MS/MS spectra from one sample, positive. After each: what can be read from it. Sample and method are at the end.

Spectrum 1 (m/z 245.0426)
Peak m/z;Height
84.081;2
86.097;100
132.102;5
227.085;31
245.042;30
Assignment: No confident match or formula. It comes off at 2.2 min.

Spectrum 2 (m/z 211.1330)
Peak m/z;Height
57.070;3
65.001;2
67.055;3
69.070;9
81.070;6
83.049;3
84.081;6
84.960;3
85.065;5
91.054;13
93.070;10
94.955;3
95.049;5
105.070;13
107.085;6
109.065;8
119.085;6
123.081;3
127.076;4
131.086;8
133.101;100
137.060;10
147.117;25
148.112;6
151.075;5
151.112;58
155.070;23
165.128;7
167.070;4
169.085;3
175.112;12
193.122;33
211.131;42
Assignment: Jasmonic acid, C12H18O3, [M+H]+, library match (level 2). SMILES CCC=CCC1C(=O)CCC1CC(=O)O. It comes off at 2.4 min.
Peaks: m/z 57.070 C4H9+; m/z 67.055 C5H7+; m/z 69.070 C5H9+; m/z 81.070 C6H9+; m/z 83.049 C5H7O+; m/z 85.065 C5H9O+; m/z 91.054 C7H7+; m/z 93.070 C7H9+; m/z 95.049 C6H7O+; m/z 105.070 C8H9+; m/z 107.085 C8H11+; m/z 109.065 C7H9O+; m/z 119.085 C9H11+ loss of C3H8O3; m/z 123.081 C8H11O+ loss of C4H8O2; m/z 127.076 C7H11O2+ loss of C5H8O; m/z 131.086 C10H11+ loss of C2H8O3; m/z 133.101 C10H13+ loss of C2H6O3; m/z 137.060 C8H9O2+ loss of C4H10O; m/z 147.117 C11H15+ loss of CH2O2 + H2O; m/z 151.075 C9H11O2+ loss of C3H8O; m/z 151.112 C10H15O+ loss of C2H4O2; m/z 155.070 C8H11O3+ loss of C4H8; m/z 165.128 C11H17O+ loss of CH2O2; m/z 175.112 C12H15O+ loss of 2 H2O; m/z 193.122 C12H17O2+ loss of H2O; m/z 211.131 C12H19O3+ (precursor)

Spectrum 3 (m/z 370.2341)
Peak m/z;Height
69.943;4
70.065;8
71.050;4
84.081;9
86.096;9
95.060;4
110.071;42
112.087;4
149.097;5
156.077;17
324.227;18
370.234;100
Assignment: Tentative composition C18H32N3O5+. Likely class: Carboxylic acids and derivatives. It comes off at 2.4 min.
Peaks: m/z 70.065 C4H8N+; m/z 71.050 C4H7O+; m/z 84.081 C5H10N+; m/z 86.096 C5H12N+; m/z 95.060 C5H7N2+; m/z 110.071 C5H8N3+; m/z 112.087 C5H10N3+; m/z 149.097 C10H13O+; m/z 156.077 C6H10N3O2+; m/z 324.227 C17H30N3O3+ loss of CH2O2; m/z 370.234 C18H32N3O5+ (precursor)

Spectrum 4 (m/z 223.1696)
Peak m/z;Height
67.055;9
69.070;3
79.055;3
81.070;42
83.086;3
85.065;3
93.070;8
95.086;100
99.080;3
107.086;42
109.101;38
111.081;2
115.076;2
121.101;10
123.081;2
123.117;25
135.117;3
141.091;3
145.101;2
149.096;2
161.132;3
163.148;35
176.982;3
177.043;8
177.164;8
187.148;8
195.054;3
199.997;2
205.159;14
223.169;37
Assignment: Ion formula C14H23O2+; adduct and structure open. It comes off at 2.4 min.
Peaks: m/z 67.055 C5H7+; m/z 81.070 C6H9+; m/z 93.070 C7H9+; m/z 95.086 C7H11+; m/z 107.086 C8H11+; m/z 109.101 C8H13+; m/z 121.101 C9H13+; m/z 123.117 C9H15+; m/z 163.148 C12H19+ loss of C2H4O2; m/z 177.164 C13H21+ loss of CH2O2; m/z 187.148 C14H19+ loss of 2 H2O; m/z 205.159 C14H21O+ loss of H2O; m/z 223.169 C14H23O2+ (precursor)

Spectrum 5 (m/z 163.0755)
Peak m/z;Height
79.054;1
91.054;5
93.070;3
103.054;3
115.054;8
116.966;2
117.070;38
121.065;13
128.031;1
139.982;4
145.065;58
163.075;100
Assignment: Likely formula C10H10O2 ([M+H]+, ion C10H11O2+). It comes off at 2.5 min.
Peaks: m/z 91.054 C7H7+ loss of C3H4O2; m/z 93.070 C7H9+ loss of C3H2O2; m/z 103.054 C8H7+ loss of C2H4O2; m/z 115.054 C9H7+ loss of CH4O2; m/z 117.070 C9H9+ loss of CH2O2; m/z 121.065 C8H9O+ loss of C2H2O; m/z 145.065 C10H9O+ loss of H2O; m/z 163.075 C10H11O2+ (precursor)

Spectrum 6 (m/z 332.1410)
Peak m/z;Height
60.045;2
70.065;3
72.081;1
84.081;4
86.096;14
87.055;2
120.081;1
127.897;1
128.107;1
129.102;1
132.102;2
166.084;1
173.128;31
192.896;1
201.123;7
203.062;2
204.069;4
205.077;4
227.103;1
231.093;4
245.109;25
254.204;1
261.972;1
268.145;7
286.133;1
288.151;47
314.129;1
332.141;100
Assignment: Likely formula C17H18FN3O3 ([M+H]+, ion C17H19FN3O3+). It comes off at 2.5 min.
Peaks: m/z 70.065 C4H8N+; m/z 84.081 C5H10N+; m/z 86.096 C5H12N+; m/z 87.055 C3H7N2O+; m/z 288.151 C16H19FN3O+ loss of CO2; m/z 332.141 C17H19FN3O3+ (precursor)

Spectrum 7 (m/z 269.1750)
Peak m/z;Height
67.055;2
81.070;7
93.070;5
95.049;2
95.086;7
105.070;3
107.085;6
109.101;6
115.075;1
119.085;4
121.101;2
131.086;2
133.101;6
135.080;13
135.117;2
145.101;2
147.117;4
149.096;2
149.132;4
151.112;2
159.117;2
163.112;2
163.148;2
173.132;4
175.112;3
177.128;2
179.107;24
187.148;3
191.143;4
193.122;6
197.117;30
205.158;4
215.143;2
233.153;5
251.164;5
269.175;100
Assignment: Likely formula C15H24O4 ([M+H]+, ion C15H25O4+). It comes off at 2.5 min.
Peaks: m/z 67.055 C5H7+; m/z 81.070 C6H9+; m/z 93.070 C7H9+; m/z 95.049 C6H7O+; m/z 95.086 C7H11+; m/z 105.070 C8H9+; m/z 107.085 C8H11+; m/z 109.101 C8H13+; m/z 115.075 C6H11O2+; m/z 119.085 C9H11+; m/z 121.101 C9H13+; m/z 131.086 C10H11+; m/z 133.101 C10H13+; m/z 135.080 C9H11O+; m/z 135.117 C10H15+; m/z 145.101 C11H13+; m/z 147.117 C11H15+; m/z 149.096 C10H13O+; m/z 149.132 C11H17+; m/z 151.112 C10H15O+; m/z 159.117 C12H15+; m/z 163.112 C11H15O+; m/z 163.148 C12H19+; m/z 173.132 C13H17+ loss of C2H8O4; m/z 175.112 C12H15O+ loss of C3H10O3; m/z 177.128 C12H17O+ loss of C3H8O3; m/z 179.107 C11H15O2+ loss of C4H10O2; m/z 187.148 C14H19+ loss of CH6O4; m/z 191.143 C13H19O+ loss of C2H6O3; m/z 193.122 C12H17O2+ loss of C3H8O2; m/z 197.117 C11H17O3+ loss of C4H8O; m/z 205.158 C14H21O+ loss of CH2O2 + H2O; m/z 215.143 C15H19O+ loss of 3 H2O; m/z 233.153 C15H21O2+ loss of 2 H2O; m/z 251.164 C15H23O3+ loss of H2O; m/z 269.175 C15H25O4+ (precursor)

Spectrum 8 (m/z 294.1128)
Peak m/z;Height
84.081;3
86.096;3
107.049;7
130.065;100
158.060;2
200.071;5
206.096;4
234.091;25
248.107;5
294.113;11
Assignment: Ion formula C18H16NO3+; adduct and structure open. It comes off at 2.5 min.
Peaks: m/z 107.049 C7H7O+; m/z 130.065 C9H8N+; m/z 200.071 C12H10NO2+ loss of C6H6O; m/z 234.091 C16H12NO+ loss of C2H4O2; m/z 248.107 C17H14NO+ loss of CH2O2; m/z 294.113 C18H16NO3+ (precursor)

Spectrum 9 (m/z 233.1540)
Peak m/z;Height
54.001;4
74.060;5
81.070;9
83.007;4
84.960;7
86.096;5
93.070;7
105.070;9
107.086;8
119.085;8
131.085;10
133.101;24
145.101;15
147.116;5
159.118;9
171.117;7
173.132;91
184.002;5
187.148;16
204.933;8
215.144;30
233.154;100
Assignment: Ion formula C15H21O2+; adduct and structure open. It comes off at 2.5 min.
Peaks: m/z 81.070 C6H9+; m/z 93.070 C7H9+; m/z 105.070 C8H9+; m/z 107.086 C8H11+; m/z 119.085 C9H11+; m/z 131.085 C10H11+; m/z 133.101 C10H13+; m/z 145.101 C11H13+ loss of C4H8O2; m/z 159.118 C12H15+ loss of C3H6O2; m/z 171.117 C13H15+ loss of C2H6O2; m/z 173.132 C13H17+ loss of C2H4O2; m/z 187.148 C14H19+ loss of CH2O2; m/z 215.144 C15H19O+ loss of H2O; m/z 233.154 C15H21O2+ (precursor)

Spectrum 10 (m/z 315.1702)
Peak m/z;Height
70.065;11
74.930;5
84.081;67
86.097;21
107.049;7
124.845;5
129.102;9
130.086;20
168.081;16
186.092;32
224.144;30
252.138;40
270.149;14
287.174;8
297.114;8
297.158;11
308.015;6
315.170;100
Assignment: Ion formula C18H23N2O3+; adduct and structure open. It comes off at 2.5 min.
Peaks: m/z 70.065 C4H8N+; m/z 84.081 C5H10N+; m/z 86.097 C5H12N+; m/z 107.049 C7H7O+; m/z 129.102 C6H13N2O+; m/z 130.086 C6H12NO2+; m/z 168.081 C12H10N+; m/z 186.092 C12H12NO+; m/z 224.144 C16H18N+ loss of C2H5NO3; m/z 252.138 C17H18NO+ loss of CH5NO2; m/z 270.149 C17H20NO2+ loss of CH3NO; m/z 287.174 C17H23N2O2+ loss of CO; m/z 315.170 C18H23N2O3+ (precursor)

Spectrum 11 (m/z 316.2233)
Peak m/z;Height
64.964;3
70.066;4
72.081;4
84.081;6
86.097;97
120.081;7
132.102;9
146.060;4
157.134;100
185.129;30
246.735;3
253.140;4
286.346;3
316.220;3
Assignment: Likely formula C15H29N3O4 ([M+H]+, ion C15H30N3O4+). It comes off at 2.6 min.
Peaks: m/z 84.081 C5H10N+; m/z 86.097 C5H12N+; m/z 120.081 C8H10N+; m/z 132.102 C6H14NO2+; m/z 146.060 C9H8NO+; m/z 157.134 C8H17N2O+; m/z 185.129 C9H17N2O2+; m/z 316.220 C15H30N3O4+ (precursor)
Structure candidates for C15H29N3O4 [M+H]+, most likely first: Ala-Ile-Ile, CCC(C)C(NC(=O)C(NC(=O)C(C)N)C(C)CC)C(=O)O, p=0.08; Ala-Ile-Leu, CCC(C)C(NC(=O)C(C)N)C(=O)NC(CC(C)C)C(=O)O, p=0.06; Ala-Leu-Ile, CCC(C)C(NC(=O)C(CC(C)C)NC(=O)C(C)N)C(=O)O, p=0.05; Ala-Leu-Leu, CC(C)CC(NC(=O)C(CC(C)C)NC(=O)C(C)N)C(=O)O, p=0.03; not listed, p=0.78

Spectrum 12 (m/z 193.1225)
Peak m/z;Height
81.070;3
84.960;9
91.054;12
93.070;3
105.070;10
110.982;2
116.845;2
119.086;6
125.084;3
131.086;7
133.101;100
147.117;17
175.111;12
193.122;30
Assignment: Ion formula C12H17O2+; adduct and structure open. It comes off at 2.6 min.
Peaks: m/z 91.054 C7H7+; m/z 105.070 C8H9+ loss of C4H8O2; m/z 119.086 C9H11+ loss of C3H6O2; m/z 131.086 C10H11+ loss of C2H6O2; m/z 133.101 C10H13+ loss of C2H4O2; m/z 147.117 C11H15+ loss of CH2O2; m/z 175.111 C12H15O+ loss of H2O; m/z 193.122 C12H17O2+ (precursor)
Structure candidates for C12H16O2 [M+H]+, most likely first: CC(=O)OC1CC2CC1C1CC=CC21, p=0.21; C=C(C)C1C=CC2(C)OC(=O)CC2C1, p=0.06; not listed, p=0.73

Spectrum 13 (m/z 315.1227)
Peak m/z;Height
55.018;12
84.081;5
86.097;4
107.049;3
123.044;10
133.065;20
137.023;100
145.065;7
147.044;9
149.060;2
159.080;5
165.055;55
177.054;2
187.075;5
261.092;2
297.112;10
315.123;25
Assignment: Ion formula C18H19O5+; adduct and structure open. It comes off at 2.6 min.
Peaks: m/z 55.018 C3H3O+; m/z 123.044 C7H7O2+; m/z 133.065 C9H9O+; m/z 137.023 C7H5O3+; m/z 145.065 C10H9O+; m/z 147.044 C9H7O2+; m/z 159.080 C11H11O+; m/z 165.055 C9H9O3+; m/z 187.075 C12H11O2+; m/z 297.112 C18H17O4+ loss of H2O; m/z 315.123 C18H19O5+ (precursor)

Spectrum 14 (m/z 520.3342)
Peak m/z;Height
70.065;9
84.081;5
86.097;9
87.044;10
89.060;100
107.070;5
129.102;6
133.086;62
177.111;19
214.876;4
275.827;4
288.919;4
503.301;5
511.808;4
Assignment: Ion formula C22H50NO12+; adduct and structure open. Likely class: Organooxygen compounds. It comes off at 2.7 min.
Peaks: m/z 87.044 C4H7O2+; m/z 89.060 C4H9O2+; m/z 107.070 C4H11O3+; m/z 133.086 C6H13O3+; m/z 177.111 C8H17O4+

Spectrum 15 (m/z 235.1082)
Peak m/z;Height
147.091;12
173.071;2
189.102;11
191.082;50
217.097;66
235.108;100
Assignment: Likely formula C12H14N2O3 ([M+H]+, ion C12H15N2O3+). It comes off at 2.7 min.
Peaks: m/z 147.091 C9H11N2+ loss of C3H4O3; m/z 189.102 C11H13N2O+ loss of CH2O2; m/z 191.082 C10H11N2O2+ loss of C2H4O; m/z 217.097 C12H13N2O2+ loss of H2O; m/z 235.108 C12H15N2O3+ (precursor)

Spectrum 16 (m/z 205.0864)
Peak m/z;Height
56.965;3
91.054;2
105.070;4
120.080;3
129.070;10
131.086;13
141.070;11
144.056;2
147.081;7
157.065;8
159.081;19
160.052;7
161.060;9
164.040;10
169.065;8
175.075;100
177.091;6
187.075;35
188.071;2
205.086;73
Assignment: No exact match. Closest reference: 1-[3-hydroxy-2-(2-hydroxypropan-2-yl)-2,3-dihydro-1-benzofuran-5-yl]ethanone, CC(=O)c1ccc2c(c1)C(O)C(C(C)(C)O)O2 ([M+H-H2O]+ 219.1016), shifted by -14.0157 (-CH2). That gives C12H13O3+. The formula is firmer than the structure. It comes off at 2.7 min.
Peaks: m/z 91.054 C7H7+; m/z 105.070 C8H9+; m/z 129.070 C10H9+ loss of C2H4O3; m/z 131.086 C10H11+ loss of C2H2O3; m/z 141.070 C11H9+ loss of CH2O2 + H2O; m/z 157.065 C11H9O+ loss of CH4O2; m/z 159.081 C11H11O+ loss of CH2O2; m/z 161.060 C10H9O2+ loss of C2H4O; m/z 169.065 C12H9O+ loss of 2 H2O; m/z 175.075 C11H11O2+ loss of CH2O; m/z 187.075 C12H11O2+ loss of H2O; m/z 205.086 C12H13O3+ (precursor)

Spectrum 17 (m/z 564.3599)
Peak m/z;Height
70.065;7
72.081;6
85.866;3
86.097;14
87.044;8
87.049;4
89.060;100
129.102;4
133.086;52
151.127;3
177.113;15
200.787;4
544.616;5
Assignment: dodecaethylene glycol, OCCOCCOCCOCCOCCOCCOCCOCCOCCOCCOCCOCCO; C24H50O13, [M+NH4]+. No standard was run. Likely class: Organooxygen compounds. It comes off at 2.7 min.
Peaks: m/z 87.044 C4H7O2+; m/z 89.060 C4H9O2+; m/z 133.086 C6H13O3+; m/z 177.113 C8H17O4+
Structure candidates for C24H50O13 [M+NH4]+, most likely first: dodecaethylene glycol, OCCOCCOCCOCCOCCOCCOCCOCCOCCOCCOCCOCCO, p=0.94; not listed, p=0.06

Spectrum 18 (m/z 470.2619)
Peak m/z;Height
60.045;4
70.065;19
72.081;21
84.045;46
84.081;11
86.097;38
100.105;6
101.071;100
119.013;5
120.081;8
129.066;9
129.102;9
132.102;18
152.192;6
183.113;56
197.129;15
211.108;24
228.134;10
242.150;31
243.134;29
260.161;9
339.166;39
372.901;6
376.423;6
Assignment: Likely formula C21H35N5O7 ([M+H]+, ion C21H36N5O7+). Likely class: Polypeptides. It comes off at 2.8 min.
Peaks: m/z 70.065 C4H8N+; m/z 72.081 C4H10N+; m/z 84.045 C4H6NO+; m/z 84.081 C5H10N+; m/z 86.097 C5H12N+; m/z 101.071 C4H9N2O+; m/z 120.081 C8H10N+; m/z 129.066 C5H9N2O2+; m/z 129.102 C6H13N2O+; m/z 132.102 C6H14NO2+; m/z 183.113 C9H15N2O2+; m/z 197.129 C10H17N2O2+; m/z 211.108 C10H15N2O3+; m/z 228.134 C10H18N3O3+; m/z 242.150 C11H20N3O3+; m/z 243.134 C11H19N2O4+; m/z 260.161 C11H22N3O4+; m/z 339.166 C15H23N4O5+

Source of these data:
Organism: Homo sapiens
Instrument: Q Exactive
Study design: Pilot metabolomics of people with rheumatoid arthritis on a diet intervention. Feces, blood plasma and blood serum were sampled before (day -14), at start (day 0) and after (day +14) the diet.
Clinical group: rheumatoid arthritis
Material: feces
Treatment: Rox diet
Time: 14 days after diet start
Study: Pilot Data - Human Rheumatoid arthritis
